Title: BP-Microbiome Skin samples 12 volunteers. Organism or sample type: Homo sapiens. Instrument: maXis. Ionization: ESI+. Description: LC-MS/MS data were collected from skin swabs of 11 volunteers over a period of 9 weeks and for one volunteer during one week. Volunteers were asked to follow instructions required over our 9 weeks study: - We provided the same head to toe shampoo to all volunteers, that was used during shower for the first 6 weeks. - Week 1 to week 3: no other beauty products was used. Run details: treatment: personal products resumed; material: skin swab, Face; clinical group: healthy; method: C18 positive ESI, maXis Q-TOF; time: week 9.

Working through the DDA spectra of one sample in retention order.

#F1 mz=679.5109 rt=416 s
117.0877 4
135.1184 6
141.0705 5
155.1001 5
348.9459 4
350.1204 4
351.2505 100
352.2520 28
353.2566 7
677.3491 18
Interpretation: Composition C38H72NaO8+; not identified further. Another ion of the same compound would help confirm this.
Annotated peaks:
  141.0705: C11H9+

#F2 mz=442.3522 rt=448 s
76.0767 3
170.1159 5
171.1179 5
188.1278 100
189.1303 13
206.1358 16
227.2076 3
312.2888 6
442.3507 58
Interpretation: Likely formula C25H47NO5 ([M+H]+, ion C25H48NO5+).
Annotated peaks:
  442.3507: C25H48NO5+ precursor
  312.2888: C19H38NO2+ loss of C6H10O3
  188.1278: C9H18NO3+
  171.1179: C13H15+
  170.1159: C9H16NO2+

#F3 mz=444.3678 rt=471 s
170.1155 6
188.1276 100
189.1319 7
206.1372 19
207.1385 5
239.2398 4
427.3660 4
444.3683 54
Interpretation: Likely formula C25H49NO5 ([M+H]+, ion C25H50NO5+). Class: Fatty Acyls.
Candidates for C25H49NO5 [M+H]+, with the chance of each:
  CCCCCCCCCCCCCCCC(=O)OCCCNC(=O)C(O)C(C)(C)CO (in silico) (21%)
  CCCCCCCCCCCCCCCC(=O)OCC(C)(C)C(O)C(=O)NCCCO (6%)
  something else (73%)
Annotated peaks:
  444.3683: C25H50NO5+ precursor
  206.1372: C9H20NO4+
  188.1276: C9H18NO3+

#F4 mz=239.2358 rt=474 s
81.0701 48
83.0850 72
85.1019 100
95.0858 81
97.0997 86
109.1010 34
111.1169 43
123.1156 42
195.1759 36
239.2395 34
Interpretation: Composition C16H31O+; not identified further.
Annotated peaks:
  239.2395: C16H31O+ precursor
  195.1759: C13H23O+ loss of C3H8
  123.1156: C9H15+ loss of C7H16O
  111.1169: C8H15+ loss of C8H16O
  109.1010: C8H13+ loss of C8H18O
  97.0997: C7H13+ loss of C9H18O
  95.0858: C7H11+ loss of C9H20O
  85.1019: C6H13+ loss of C10H18O
  83.0850: C6H11+ loss of C10H20O
  81.0701: C6H9+ loss of C10H22O
